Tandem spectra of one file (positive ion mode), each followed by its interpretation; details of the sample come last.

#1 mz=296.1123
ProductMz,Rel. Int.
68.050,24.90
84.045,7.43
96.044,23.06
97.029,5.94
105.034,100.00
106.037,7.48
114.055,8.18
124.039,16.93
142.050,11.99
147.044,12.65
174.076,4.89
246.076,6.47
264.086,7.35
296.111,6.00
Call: Ion formula C14H18NO6+; adduct and structure open. Observed at 121 s.
Annotated peaks: 296.111: precursor; 264.086: C13H14NO5+; 246.076: C13H12NO4+; 174.076: C7H12NO4+; 142.050: C6H8NO3+; 124.039: C6H6NO2+; 114.055: C5H8NO2+; 105.034: C7H5O+; 97.029: C5H5O2+; 96.044: C5H6NO+; 84.045: C4H6NO+; 68.050: C4H6N+

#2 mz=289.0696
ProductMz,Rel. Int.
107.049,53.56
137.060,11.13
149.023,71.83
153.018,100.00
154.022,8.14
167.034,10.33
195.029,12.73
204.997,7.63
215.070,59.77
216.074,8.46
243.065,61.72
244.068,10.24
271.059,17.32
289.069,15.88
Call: [M+H]+, C15H12O6, O=C1c2c(O)cc(O)cc2OC(c2ccc(O)cc2)C1O, Dihydrokaempferol [level 2]. Observed at 122 s.
Annotated peaks: 289.069: precursor; 271.059: C15H11O5+; 243.065: C14H11O4+; 215.070: C13H11O3+; 195.029: C9H7O5+ from *C1Oc2cc(O)cc(O)c2C(=O)C1O; 167.034: C8H7O4+; 153.018: C7H5O4+; 149.023: C8H5O3+; 107.049: C7H7O+

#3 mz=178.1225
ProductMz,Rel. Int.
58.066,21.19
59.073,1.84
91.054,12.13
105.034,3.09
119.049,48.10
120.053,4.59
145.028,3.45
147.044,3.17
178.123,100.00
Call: Ion formula C11H16NO+; adduct and structure open. Observed at 127 s.
Ranked candidates for C11H16NO [M]+: (3-formylphenyl)methyl-trimethylazanium, C[N+](C)(C)Cc1cccc(C=O)c1: 34%; (2-formylphenyl)methyl-trimethylazanium, C[N+](C)(C)Cc1ccccc1C=O: 27%; trimethyl(phenacyl)azanium, C[N+](C)(C)CC(=O)c1ccccc1: 16%; (4-formylphenyl)methyl-trimethylazanium, C[N+](C)(C)Cc1ccc(C=O)cc1: 4%; other: 19%
Annotated peaks: 178.123: precursor; 119.049: C8H7O+; 105.034: C7H5O+; 91.054: C7H7+; 58.066: C3H8N+

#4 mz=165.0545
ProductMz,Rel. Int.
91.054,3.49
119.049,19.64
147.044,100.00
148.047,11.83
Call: Neutral formula C9H8O3 ([M+H]+); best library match p-coumaric acid, SMILES c1cc(O)ccc1C=CC(=O)O. Observed at 127 s.
Annotated peaks: 119.049: C8H7O+; 91.054: C7H7+ benzyl/tropylium

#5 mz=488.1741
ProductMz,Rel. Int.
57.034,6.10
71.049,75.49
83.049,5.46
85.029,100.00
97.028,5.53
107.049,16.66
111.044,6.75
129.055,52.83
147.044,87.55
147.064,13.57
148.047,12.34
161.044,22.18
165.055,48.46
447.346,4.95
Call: Ion C21H30NO12+, likely [M+NH4]+ of C21H26O12; structure open. Observed at 130 s.
Annotated peaks: 165.055: C9H9O3+; 161.044: C6H9O5+; 129.055: C6H9O3+; 111.044: C6H7O2+; 107.049: C7H7O+; 97.028: C5H5O2+; 85.029: C4H5O2+; 83.049: C5H7O+; 71.049: C4H7O+; 57.034: C3H5O+

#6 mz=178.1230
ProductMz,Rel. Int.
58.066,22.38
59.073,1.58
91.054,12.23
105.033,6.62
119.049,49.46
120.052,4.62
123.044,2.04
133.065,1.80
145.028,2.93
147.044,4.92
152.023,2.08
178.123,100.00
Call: Ion formula C11H16NO+; adduct and structure open. Observed at 139 s.
Ranked candidates for C11H16NO [M]+: (3-formylphenyl)methyl-trimethylazanium, C[N+](C)(C)Cc1cccc(C=O)c1: 34%; (2-formylphenyl)methyl-trimethylazanium, C[N+](C)(C)Cc1ccccc1C=O: 27%; trimethyl(phenacyl)azanium, C[N+](C)(C)CC(=O)c1ccccc1: 16%; (4-formylphenyl)methyl-trimethylazanium, C[N+](C)(C)Cc1ccc(C=O)cc1: 4%; other: 19%
Annotated peaks: 178.123: precursor; 119.049: C8H7O+; 105.033: C7H5O+; 91.054: C7H7+; 58.066: C3H8N+

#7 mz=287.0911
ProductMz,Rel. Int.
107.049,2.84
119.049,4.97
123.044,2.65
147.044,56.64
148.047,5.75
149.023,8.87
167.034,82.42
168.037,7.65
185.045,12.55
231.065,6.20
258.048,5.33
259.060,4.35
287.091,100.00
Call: Neutral formula C16H14O5 ([M+H]+); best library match Sakuranetin, SMILES COc1cc(O)c2c(c1)OC(c1ccc(O)cc1)CC2=O. Observed at 148 s.
Annotated peaks: 287.091: precursor; 167.034: C8H7O4+; 123.044: C7H7O2+; 119.049: C8H7O+; 107.049: C7H7O+

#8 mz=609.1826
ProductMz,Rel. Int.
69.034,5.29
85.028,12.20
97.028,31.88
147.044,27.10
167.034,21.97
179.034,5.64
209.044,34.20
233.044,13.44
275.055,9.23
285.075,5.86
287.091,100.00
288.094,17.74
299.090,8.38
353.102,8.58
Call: Ion C28H33O15+, likely [M+H]+ of C28H32O15; structure open. Observed at 161 s.
Annotated peaks: 353.102: C20H17O6+; 299.090: C17H15O5+; 287.091: C16H15O5+; 285.075: C16H13O5+; 275.055: C14H11O6+; 233.044: C12H9O5+; 209.044: C10H9O5+; 179.034: C9H7O4+; 167.034: C8H7O4+; 97.028: C5H5O2+; 85.028: C4H5O2+; 69.034: C4H5O+

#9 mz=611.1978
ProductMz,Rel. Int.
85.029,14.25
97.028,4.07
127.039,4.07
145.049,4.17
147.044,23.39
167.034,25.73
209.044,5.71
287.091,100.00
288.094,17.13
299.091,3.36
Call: Level 3: related to the [M+H]+ ion of a known compound, COc1cc(O)c2c(=O)c(OC3OC(CO)C(O)C(O)C3OC3OC(CO)C(O)C(O)C3O)c(-c3ccc(O)cc3)oc2c1, with +H2 -O (-13.9793 Da). Likely C28H34O15, observed as [M+H]+. Treat the relationship as a lead only. Observed at 164 s.
Annotated peaks: 287.091: C16H15O5+; 145.049: C6H9O4+; 127.039: C6H7O3+; 97.028: C5H5O2+; 85.029: C4H5O2+

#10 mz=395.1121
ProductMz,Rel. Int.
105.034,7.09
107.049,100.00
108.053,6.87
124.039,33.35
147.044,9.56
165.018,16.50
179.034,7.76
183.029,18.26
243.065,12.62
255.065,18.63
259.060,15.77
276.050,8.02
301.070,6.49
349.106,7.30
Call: Ion C22H19O7+, likely [M+H]+ of C22H18O7; structure open. Observed at 165 s.
Annotated peaks: 349.106: C21H17O5+; 301.070: C16H13O6+; 259.060: C14H11O5+; 255.065: C15H11O4+; 243.065: C14H11O4+; 183.029: C8H7O5+; 179.034: C9H7O4+; 165.018: C8H5O4+; 107.049: C7H7O+; 105.034: C7H5O+

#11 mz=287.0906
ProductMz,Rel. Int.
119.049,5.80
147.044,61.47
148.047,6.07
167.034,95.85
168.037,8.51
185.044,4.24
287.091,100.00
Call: Level 2: Sakuranetin | C16H14O5 | [M+H]+ | C1C(=O)c2c(O)cc(OC)cc2OC1c1ccc(O)cc1. Observed at 169 s.
Annotated peaks: 287.091: precursor; 167.034: C8H7O4+; 119.049: C8H7O+

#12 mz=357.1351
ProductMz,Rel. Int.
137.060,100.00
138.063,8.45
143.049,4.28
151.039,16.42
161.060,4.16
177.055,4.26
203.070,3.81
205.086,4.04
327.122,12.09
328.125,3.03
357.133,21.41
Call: Ion formula C20H21O6+; adduct and structure open. Observed at 173 s.
Ranked candidates: Pluviatilol, COc1cc(C2OCC3C(c4ccc5c(c4)OCO5)OCC23)ccc1O as [M+H]+: 30%; 6-hydroxypinoresinol, COc1cc(C2OCC3C2COC3(O)c2ccc(O)c(OC)c2)ccc1O as [M+H-H2O]+: 22%; 4alpha-hydroxypinoresinol, COc1cc(C2OC(O)C3C(c4ccc(O)c(OC)c4)OCC23)ccc1O as [M+H-H2O]+: 8%; COc1cc(C2OCC3(OC3c3ccc(O)c(OC)c3)C2CO)ccc1O as [M+H-H2O]+: 5%; other: 35%
Annotated peaks: 357.133: precursor; 327.122: C19H19O5+; 205.086: C12H13O3+; 177.055: C10H9O3+; 161.060: C10H9O2+; 151.039: C8H7O3+; 143.049: C10H7O+; 137.060: C8H9O2+

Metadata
Organism: Mus musculus
Acquired on: Q Exactive
Preparation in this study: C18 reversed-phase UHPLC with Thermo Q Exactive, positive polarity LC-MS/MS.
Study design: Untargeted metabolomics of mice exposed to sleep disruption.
Sample metadata: method: C18 reversed-phase UHPLC, positive mode, Q Exactive; treatment: sleep disruption (group not specified); strain: C57BL/6N
Data set: ONR MouseStudy
Keywords: Sleep disruption
